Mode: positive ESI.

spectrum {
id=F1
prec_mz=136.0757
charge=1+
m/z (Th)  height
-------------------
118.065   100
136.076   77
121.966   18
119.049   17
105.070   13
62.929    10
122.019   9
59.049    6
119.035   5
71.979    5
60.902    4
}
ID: Composition C8H10NO+; not identified further. tR 5.4 min.
Assigned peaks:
136.076 C8H10NO+ (precursor)
119.049 C8H7O+ loss of NH3
118.065 C8H8N+ loss of H2O
59.049 C3H7O+ loss of C5H3N

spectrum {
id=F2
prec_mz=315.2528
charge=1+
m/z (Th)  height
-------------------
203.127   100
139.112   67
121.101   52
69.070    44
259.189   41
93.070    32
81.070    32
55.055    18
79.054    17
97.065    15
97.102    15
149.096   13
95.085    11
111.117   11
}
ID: [M+H]+, C18H34O4, CCCCOC(=O)CCCCCCCCC(=O)OCCCC, Dibutyl sebacate [level 2] Regioisomers cannot be ruled out by MS2. tR 5.4 min.
Assigned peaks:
259.189 C14H27O4+ (*OC(=O)CCCCCCCCC(=O)OCCCC)
203.127 C10H19O4+
149.096 C10H13O+
139.112 C9H15O+
121.101 C9H13+
111.117 C8H15+
97.102 C7H13+
97.065 C6H9O+
95.085 C7H11+
93.070 C7H9+
81.070 C6H9+
79.054 C6H7+
69.070 C5H9+
55.055 C4H7+

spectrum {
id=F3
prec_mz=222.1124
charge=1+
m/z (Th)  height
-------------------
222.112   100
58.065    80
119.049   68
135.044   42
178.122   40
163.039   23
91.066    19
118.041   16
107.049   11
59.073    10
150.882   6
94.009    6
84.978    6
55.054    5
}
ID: Composition C12H16NO3+; not identified further. tR 5.4 min.
Assigned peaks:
222.112 C12H16NO3+ (precursor)
178.122 C11H16NO+ loss of CO2
163.039 C9H7O3+ loss of C3H9N
135.044 C8H7O2+ loss of C4H9NO
119.049 C8H7O+
118.041 C8H6O+•
107.049 C7H7O+
58.065 C3H8N+
55.054 C4H7+

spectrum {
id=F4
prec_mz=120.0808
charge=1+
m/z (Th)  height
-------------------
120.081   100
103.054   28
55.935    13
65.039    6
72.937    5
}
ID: Composition C8H10N+; not identified further. tR 5.4 min.
Assigned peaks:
120.081 C8H10N+ (precursor)
103.054 C8H7+ loss of NH3
65.039 C5H5+ loss of C3H5N

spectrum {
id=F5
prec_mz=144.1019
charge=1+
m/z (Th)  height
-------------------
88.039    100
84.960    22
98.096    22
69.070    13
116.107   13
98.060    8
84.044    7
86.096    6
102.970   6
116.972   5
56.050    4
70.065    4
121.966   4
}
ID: Composition C7H14NO2+; not identified further. tR 5.4 min.
Assigned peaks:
116.107 C6H14NO+ loss of CO
98.096 C6H12N+ loss of CH2O2
98.060 C5H8NO+ loss of C2H6O
88.039 C3H6NO2+ loss of C4H8
86.096 C5H12N+ loss of C2H2O2
84.044 C4H6NO+ loss of C3H8O
69.070 C5H9+ loss of C2H5NO2
56.050 C3H6N+ loss of C4H8O2

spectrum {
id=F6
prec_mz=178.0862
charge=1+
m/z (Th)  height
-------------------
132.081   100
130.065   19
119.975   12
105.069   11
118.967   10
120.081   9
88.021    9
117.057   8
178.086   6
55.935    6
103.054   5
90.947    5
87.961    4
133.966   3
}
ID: C10H12NO2+; most likely C10H11NO2 as [M+H]+. No structure assigned. tR 5.4 min.
Structure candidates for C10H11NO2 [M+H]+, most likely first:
1,2,3,4-Tetrahydroisoquinoline-3-carboxylic acid, O=C(O)C1Cc2ccccc2CN1: 0.36
[(3S)-1,2,3,4-tetrahydroisoquinolin-3-yl] formate, O=COC1Cc2ccccc2CN1: 0.03
other: 0.61
Assigned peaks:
178.086 C10H12NO2+ (precursor)
132.081 C9H10N+ loss of CH2O2
130.065 C9H8N+ loss of CH4O2
120.081 C8H10N+ loss of C2H2O2
105.069 C8H9+ loss of C2H3NO2
103.054 C8H7+ loss of C2H5NO2

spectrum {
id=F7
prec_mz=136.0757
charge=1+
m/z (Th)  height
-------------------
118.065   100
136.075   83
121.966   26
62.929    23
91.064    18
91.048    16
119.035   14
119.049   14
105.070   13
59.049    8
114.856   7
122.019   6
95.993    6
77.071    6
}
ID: Composition C8H10NO+; not identified further. tR 5.5 min.
Assigned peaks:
136.075 C8H10NO+ (precursor)
119.049 C8H7O+ loss of NH3
118.065 C8H8N+ loss of H2O
59.049 C3H7O+ loss of C5H3N

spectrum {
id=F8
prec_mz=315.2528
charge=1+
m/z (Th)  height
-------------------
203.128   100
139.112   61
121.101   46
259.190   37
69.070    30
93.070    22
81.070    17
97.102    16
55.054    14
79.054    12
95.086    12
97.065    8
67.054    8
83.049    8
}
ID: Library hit: Dibutyl sebacate; C18H34O4; [M+H]+; CCCCOC(=O)CCCCCCCCC(=O)OCCCC. tR 5.5 min.
Assigned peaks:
259.190 C14H27O4+ (*OC(=O)CCCCCCCCC(=O)OCCCC)
203.128 C10H19O4+
139.112 C9H15O+
121.101 C9H13+
97.102 C7H13+
97.065 C6H9O+
95.086 C7H11+
93.070 C7H9+
83.049 C5H7O+
81.070 C6H9+
79.054 C6H7+
69.070 C5H9+
67.054 C5H7+
55.054 C4H7+

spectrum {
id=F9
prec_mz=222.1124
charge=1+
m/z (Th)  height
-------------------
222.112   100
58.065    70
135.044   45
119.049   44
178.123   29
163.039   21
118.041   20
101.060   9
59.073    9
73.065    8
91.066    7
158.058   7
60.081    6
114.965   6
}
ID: Composition C12H16NO3+; not identified further. tR 5.5 min.
Assigned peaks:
222.112 C12H16NO3+ (precursor)
178.123 C11H16NO+ loss of CO2
163.039 C9H7O3+ loss of C3H9N
135.044 C8H7O2+ loss of C4H9NO
119.049 C8H7O+
118.041 C8H6O+•
101.060 C5H9O2+
73.065 C4H9O+
60.081 C3H10N+
58.065 C3H8N+

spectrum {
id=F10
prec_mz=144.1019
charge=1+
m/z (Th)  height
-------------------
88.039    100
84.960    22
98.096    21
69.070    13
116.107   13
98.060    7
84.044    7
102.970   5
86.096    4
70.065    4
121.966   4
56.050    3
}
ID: Composition C7H14NO2+; not identified further. tR 5.5 min.
Assigned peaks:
116.107 C6H14NO+ loss of CO
98.096 C6H12N+ loss of CH2O2
98.060 C5H8NO+ loss of C2H6O
88.039 C3H6NO2+ loss of C4H8
86.096 C5H12N+ loss of C2H2O2
84.044 C4H6NO+ loss of C3H8O
70.065 C4H8N+ loss of C3H6O2
69.070 C5H9+ loss of C2H5NO2

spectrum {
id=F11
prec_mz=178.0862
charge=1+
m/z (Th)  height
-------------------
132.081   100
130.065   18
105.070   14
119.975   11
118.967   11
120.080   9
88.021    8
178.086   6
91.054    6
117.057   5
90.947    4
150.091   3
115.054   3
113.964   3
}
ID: C10H12NO2+; most likely C10H11NO2 as [M+H]+. No structure assigned. tR 5.5 min.
Structure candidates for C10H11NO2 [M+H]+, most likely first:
1,2,3,4-Tetrahydroisoquinoline-3-carboxylic acid, O=C(O)C1Cc2ccccc2CN1: 0.36
[(3S)-1,2,3,4-tetrahydroisoquinolin-3-yl] formate, O=COC1Cc2ccccc2CN1: 0.03
other: 0.61
Assigned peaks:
178.086 C10H12NO2+ (precursor)
132.081 C9H10N+ loss of CH2O2
130.065 C9H8N+ loss of CH4O2
120.080 C8H10N+ loss of C2H2O2
105.070 C8H9+ loss of C2H3NO2
91.054 C7H7+ loss of C3H5NO2

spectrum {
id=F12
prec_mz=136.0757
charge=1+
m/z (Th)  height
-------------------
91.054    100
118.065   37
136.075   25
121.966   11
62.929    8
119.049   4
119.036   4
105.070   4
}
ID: Composition C8H10NO+; not identified further. tR 5.5 min.
Assigned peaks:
136.075 C8H10NO+ (precursor)
119.049 C8H7O+ loss of NH3
118.065 C8H8N+ loss of H2O
91.054 C7H7+ loss of CH3NO

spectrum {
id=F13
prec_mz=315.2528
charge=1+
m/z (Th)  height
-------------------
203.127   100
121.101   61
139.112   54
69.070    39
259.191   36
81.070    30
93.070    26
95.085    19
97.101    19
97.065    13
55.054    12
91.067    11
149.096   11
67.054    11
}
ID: Dibutyl sebacate, C18H34O4, [M+H]+, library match (level 2). SMILES O=C(CCCCCCCCC(=O)OCCCC)OCCCC. tR 5.5 min.
Assigned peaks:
259.191 C14H27O4+ (*OC(=O)CCCCCCCCC(=O)OCCCC)
203.127 C10H19O4+
149.096 C10H13O+
139.112 C9H15O+
121.101 C9H13+
97.101 C7H13+
97.065 C6H9O+
95.085 C7H11+
93.070 C7H9+
81.070 C6H9+
69.070 C5H9+
67.054 C5H7+
55.054 C4H7+

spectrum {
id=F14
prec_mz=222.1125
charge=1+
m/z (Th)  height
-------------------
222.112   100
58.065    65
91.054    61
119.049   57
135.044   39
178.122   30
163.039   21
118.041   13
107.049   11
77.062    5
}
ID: Composition C12H16NO3+; not identified further. tR 5.5 min.
Assigned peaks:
222.112 C12H16NO3+ (precursor)
178.122 C11H16NO+ loss of CO2
163.039 C9H7O3+ loss of C3H9N
135.044 C8H7O2+ loss of C4H9NO
119.049 C8H7O+
118.041 C8H6O+•
107.049 C7H7O+
91.054 C7H7+
58.065 C3H8N+

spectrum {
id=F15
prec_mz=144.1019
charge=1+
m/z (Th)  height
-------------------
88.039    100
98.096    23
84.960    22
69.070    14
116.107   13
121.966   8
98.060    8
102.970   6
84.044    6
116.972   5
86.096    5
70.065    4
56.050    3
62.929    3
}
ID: Composition C7H14NO2+; not identified further. tR 5.5 min.
Assigned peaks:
116.107 C6H14NO+ loss of CO
98.096 C6H12N+ loss of CH2O2
98.060 C5H8NO+ loss of C2H6O
88.039 C3H6NO2+ loss of C4H8
86.096 C5H12N+ loss of C2H2O2
84.044 C4H6NO+ loss of C3H8O
69.070 C5H9+ loss of C2H5NO2

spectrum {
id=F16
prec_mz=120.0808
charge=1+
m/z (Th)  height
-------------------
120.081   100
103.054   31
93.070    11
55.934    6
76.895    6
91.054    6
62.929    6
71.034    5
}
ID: Composition C8H10N+; not identified further. tR 5.6 min.
Assigned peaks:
120.081 C8H10N+ (precursor)
103.054 C8H7+ loss of NH3
93.070 C7H9+ loss of HCN
91.054 C7H7+ loss of CH3N

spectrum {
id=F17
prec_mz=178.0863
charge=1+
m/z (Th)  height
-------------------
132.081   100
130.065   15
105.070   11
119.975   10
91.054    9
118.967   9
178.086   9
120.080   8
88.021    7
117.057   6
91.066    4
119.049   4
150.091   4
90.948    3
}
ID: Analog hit: Threo-3-Phenylserine | NC(C(=O)O)C(O)c1ccccc1 | [M+H-H2O]+ | delta +14.0157 | +CH2. Ion formula C10H12NO2+. The link is tentative. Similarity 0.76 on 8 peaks. tR 5.6 min.
Assigned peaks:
178.086 C10H12NO2+ (precursor)
132.081 C9H10N+ loss of CH2O2
120.080 C8H10N+ loss of C2H2O2
105.070 C8H9+ loss of C2H3NO2
91.054 C7H7+ loss of C3H5NO2

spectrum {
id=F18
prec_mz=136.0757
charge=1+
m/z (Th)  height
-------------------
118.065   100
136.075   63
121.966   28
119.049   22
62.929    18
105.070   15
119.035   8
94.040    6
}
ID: Composition C8H10NO+; not identified further. tR 5.6 min.
Assigned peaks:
136.075 C8H10NO+ (precursor)
119.049 C8H7O+ loss of NH3
118.065 C8H8N+ loss of H2O

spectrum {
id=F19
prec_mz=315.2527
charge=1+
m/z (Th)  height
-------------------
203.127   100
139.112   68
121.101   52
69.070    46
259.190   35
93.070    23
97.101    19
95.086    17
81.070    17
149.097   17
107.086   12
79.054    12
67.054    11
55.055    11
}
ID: [M+H]+, C18H34O4, CCCCOC(=O)CCCCCCCCC(=O)OCCCC, Dibutyl sebacate [level 2] Stereochemistry is not determined. tR 5.6 min.
Assigned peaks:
259.190 C14H27O4+ (*OC(=O)CCCCCCCCC(=O)OCCCC)
203.127 C10H19O4+
149.097 C10H13O+
139.112 C9H15O+
121.101 C9H13+
107.086 C8H11+
97.101 C7H13+
95.086 C7H11+
93.070 C7H9+
81.070 C6H9+
79.054 C6H7+
69.070 C5H9+
67.054 C5H7+
55.055 C4H7+

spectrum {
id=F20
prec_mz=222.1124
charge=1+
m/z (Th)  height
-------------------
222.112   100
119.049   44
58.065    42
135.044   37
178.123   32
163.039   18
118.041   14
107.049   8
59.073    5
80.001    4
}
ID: Composition C12H16NO3+; not identified further. tR 5.6 min.
Assigned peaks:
222.112 C12H16NO3+ (precursor)
178.123 C11H16NO+ loss of CO2
163.039 C9H7O3+ loss of C3H9N
135.044 C8H7O2+ loss of C4H9NO
119.049 C8H7O+
118.041 C8H6O+•
107.049 C7H7O+
58.065 C3H8N+

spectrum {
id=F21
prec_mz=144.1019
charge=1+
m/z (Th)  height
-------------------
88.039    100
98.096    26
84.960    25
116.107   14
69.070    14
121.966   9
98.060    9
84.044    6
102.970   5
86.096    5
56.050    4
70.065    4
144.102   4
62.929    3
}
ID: Composition C7H14NO2+; not identified further. tR 5.6 min.
Assigned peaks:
144.102 C7H14NO2+ (precursor)
116.107 C6H14NO+ loss of CO
98.096 C6H12N+ loss of CH2O2
98.060 C5H8NO+ loss of C2H6O
88.039 C3H6NO2+ loss of C4H8
86.096 C5H12N+ loss of C2H2O2
84.044 C4H6NO+ loss of C3H8O
70.065 C4H8N+ loss of C3H6O2
69.070 C5H9+ loss of C2H5NO2
56.050 C3H6N+ loss of C4H8O2

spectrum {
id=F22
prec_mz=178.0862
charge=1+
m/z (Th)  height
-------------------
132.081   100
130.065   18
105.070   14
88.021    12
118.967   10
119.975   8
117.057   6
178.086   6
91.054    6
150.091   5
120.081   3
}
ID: C10H12NO2+; most likely C10H11NO2 as [M+H]+. No structure assigned. tR 5.6 min.
Structure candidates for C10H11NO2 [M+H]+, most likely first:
1,2,3,4-Tetrahydroisoquinoline-3-carboxylic acid, O=C(O)C1Cc2ccccc2CN1: 0.37
[(3S)-1,2,3,4-tetrahydroisoquinolin-3-yl] formate, O=COC1Cc2ccccc2CN1: 0.03
other: 0.60
Assigned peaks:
178.086 C10H12NO2+ (precursor)
150.091 C9H12NO+ loss of CO
132.081 C9H10N+ loss of CH2O2
130.065 C9H8N+ loss of CH4O2
105.070 C8H9+ loss of C2H3NO2
91.054 C7H7+ loss of C3H5NO2

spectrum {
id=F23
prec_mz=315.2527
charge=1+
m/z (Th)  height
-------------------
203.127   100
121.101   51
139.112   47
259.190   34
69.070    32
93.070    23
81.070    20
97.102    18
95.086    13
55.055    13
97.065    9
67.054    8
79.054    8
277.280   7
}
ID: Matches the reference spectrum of Dibutyl sebacate. Formula C18H34O4, ion [M+H]+, structure CCCCOC(=O)CCCCCCCCC(=O)OCCCC. tR 5.7 min.
Assigned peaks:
259.190 C14H27O4+ (*OC(=O)CCCCCCCCC(=O)OCCCC)
203.127 C10H19O4+
139.112 C9H15O+
121.101 C9H13+
97.102 C7H13+
97.065 C6H9O+
95.086 C7H11+
93.070 C7H9+
81.070 C6H9+
79.054 C6H7+
69.070 C5H9+
67.054 C5H7+
55.055 C4H7+

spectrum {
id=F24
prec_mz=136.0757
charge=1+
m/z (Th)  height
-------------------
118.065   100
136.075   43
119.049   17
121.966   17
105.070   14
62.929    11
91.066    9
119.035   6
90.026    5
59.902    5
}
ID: Composition C8H10NO+; not identified further. tR 5.7 min.
Assigned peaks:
136.075 C8H10NO+ (precursor)
119.049 C8H7O+ loss of NH3
118.065 C8H8N+ loss of H2O

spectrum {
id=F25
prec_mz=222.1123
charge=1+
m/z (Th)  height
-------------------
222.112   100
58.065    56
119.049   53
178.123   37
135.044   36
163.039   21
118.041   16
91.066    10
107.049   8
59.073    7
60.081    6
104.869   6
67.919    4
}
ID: Composition C12H16NO3+; not identified further. tR 5.7 min.
Assigned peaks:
222.112 C12H16NO3+ (precursor)
178.123 C11H16NO+ loss of CO2
163.039 C9H7O3+ loss of C3H9N
135.044 C8H7O2+ loss of C4H9NO
119.049 C8H7O+
118.041 C8H6O+•
107.049 C7H7O+
60.081 C3H10N+
58.065 C3H8N+

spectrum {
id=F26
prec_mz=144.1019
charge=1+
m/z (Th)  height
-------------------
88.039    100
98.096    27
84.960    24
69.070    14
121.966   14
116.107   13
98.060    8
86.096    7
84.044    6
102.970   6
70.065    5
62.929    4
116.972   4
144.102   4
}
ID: Composition C7H14NO2+; not identified further. tR 5.7 min.
Assigned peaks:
144.102 C7H14NO2+ (precursor)
116.107 C6H14NO+ loss of CO
98.096 C6H12N+ loss of CH2O2
98.060 C5H8NO+ loss of C2H6O
88.039 C3H6NO2+ loss of C4H8
86.096 C5H12N+ loss of C2H2O2
84.044 C4H6NO+ loss of C3H8O
70.065 C4H8N+ loss of C3H6O2
69.070 C5H9+ loss of C2H5NO2

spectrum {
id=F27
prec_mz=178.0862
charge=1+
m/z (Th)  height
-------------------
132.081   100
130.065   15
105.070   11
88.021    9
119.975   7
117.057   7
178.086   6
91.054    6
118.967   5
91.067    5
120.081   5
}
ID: C10H12NO2+; most likely C10H11NO2 as [M+H]+. No structure assigned. tR 5.7 min.
Structure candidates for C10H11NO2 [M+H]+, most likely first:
1,2,3,4-Tetrahydroisoquinoline-3-carboxylic acid, O=C(O)C1Cc2ccccc2CN1: 0.37
[(3S)-1,2,3,4-tetrahydroisoquinolin-3-yl] formate, O=COC1Cc2ccccc2CN1: 0.03
other: 0.60
Assigned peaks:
178.086 C10H12NO2+ (precursor)
132.081 C9H10N+ loss of CH2O2
130.065 C9H8N+ loss of CH4O2
120.081 C8H10N+ loss of C2H2O2
105.070 C8H9+ loss of C2H3NO2
91.054 C7H7+ loss of C3H5NO2

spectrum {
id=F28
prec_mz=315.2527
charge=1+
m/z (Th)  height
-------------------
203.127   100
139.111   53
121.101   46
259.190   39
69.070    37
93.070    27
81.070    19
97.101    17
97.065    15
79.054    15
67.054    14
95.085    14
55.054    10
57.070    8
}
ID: Putatively Dibutyl sebacate (C18H34O4, [M+H]+): C(CC)COC(=O)CCCCCCCCC(=O)OCCCC A positional isomer or stereoisomer could give the same spectrum. tR 5.7 min.
Assigned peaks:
259.190 C14H27O4+ (*OC(=O)CCCCCCCCC(=O)OCCCC)
203.127 C10H19O4+
139.111 C9H15O+
121.101 C9H13+
97.101 C7H13+
97.065 C6H9O+
95.085 C7H11+
93.070 C7H9+
81.070 C6H9+
79.054 C6H7+
69.070 C5H9+
67.054 C5H7+
57.070 C4H9+ (*CCCC)
55.054 C4H7+

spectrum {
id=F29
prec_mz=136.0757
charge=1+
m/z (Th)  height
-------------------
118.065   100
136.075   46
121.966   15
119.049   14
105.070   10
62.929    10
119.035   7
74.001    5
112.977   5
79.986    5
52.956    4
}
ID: Composition C8H10NO+; not identified further. tR 5.7 min.
Assigned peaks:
136.075 C8H10NO+ (precursor)
119.049 C8H7O+ loss of NH3
118.065 C8H8N+ loss of H2O

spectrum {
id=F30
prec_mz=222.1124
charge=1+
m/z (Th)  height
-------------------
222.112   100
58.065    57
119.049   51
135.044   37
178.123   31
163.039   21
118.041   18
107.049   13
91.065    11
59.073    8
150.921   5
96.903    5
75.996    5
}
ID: Composition C12H16NO3+; not identified further. tR 5.7 min.
Assigned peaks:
222.112 C12H16NO3+ (precursor)
178.123 C11H16NO+ loss of CO2
163.039 C9H7O3+ loss of C3H9N
135.044 C8H7O2+ loss of C4H9NO
119.049 C8H7O+
118.041 C8H6O+•
107.049 C7H7O+
58.065 C3H8N+

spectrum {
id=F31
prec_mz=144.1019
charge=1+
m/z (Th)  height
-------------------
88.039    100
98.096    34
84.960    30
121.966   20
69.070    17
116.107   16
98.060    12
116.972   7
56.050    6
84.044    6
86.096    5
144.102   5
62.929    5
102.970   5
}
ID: Composition C7H14NO2+; not identified further. tR 5.7 min.
Assigned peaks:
144.102 C7H14NO2+ (precursor)
116.107 C6H14NO+ loss of CO
98.096 C6H12N+ loss of CH2O2
98.060 C5H8NO+ loss of C2H6O
88.039 C3H6NO2+ loss of C4H8
86.096 C5H12N+ loss of C2H2O2
84.044 C4H6NO+ loss of C3H8O
69.070 C5H9+ loss of C2H5NO2
56.050 C3H6N+ loss of C4H8O2

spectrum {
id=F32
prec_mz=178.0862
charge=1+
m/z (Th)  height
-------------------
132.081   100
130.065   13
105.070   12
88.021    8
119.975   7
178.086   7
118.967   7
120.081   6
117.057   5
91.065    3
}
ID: C10H12NO2+; most likely C10H11NO2 as [M+H]+. No structure assigned. tR 5.8 min.
Structure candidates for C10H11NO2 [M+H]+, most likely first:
1,2,3,4-Tetrahydroisoquinoline-3-carboxylic acid, O=C(O)C1Cc2ccccc2CN1: 0.37
[(3S)-1,2,3,4-tetrahydroisoquinolin-3-yl] formate, O=COC1Cc2ccccc2CN1: 0.03
other: 0.60
Assigned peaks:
178.086 C10H12NO2+ (precursor)
132.081 C9H10N+ loss of CH2O2
130.065 C9H8N+ loss of CH4O2
120.081 C8H10N+ loss of C2H2O2
105.070 C8H9+ loss of C2H3NO2

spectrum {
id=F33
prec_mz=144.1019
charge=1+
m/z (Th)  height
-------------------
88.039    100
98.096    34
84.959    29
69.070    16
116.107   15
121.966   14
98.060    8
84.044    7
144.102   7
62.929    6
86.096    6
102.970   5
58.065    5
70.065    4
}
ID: Composition C7H14NO2+; not identified further. tR 5.8 min.
Assigned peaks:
144.102 C7H14NO2+ (precursor)
116.107 C6H14NO+ loss of CO
98.096 C6H12N+ loss of CH2O2
98.060 C5H8NO+ loss of C2H6O
88.039 C3H6NO2+ loss of C4H8
86.096 C5H12N+ loss of C2H2O2
84.044 C4H6NO+ loss of C3H8O
70.065 C4H8N+ loss of C3H6O2
69.070 C5H9+ loss of C2H5NO2
58.065 C3H8N+ loss of C4H6O2

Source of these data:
Instrument: Q Exactive
Run type: blank
Project: BAAT knockout mouse metabolome
Repository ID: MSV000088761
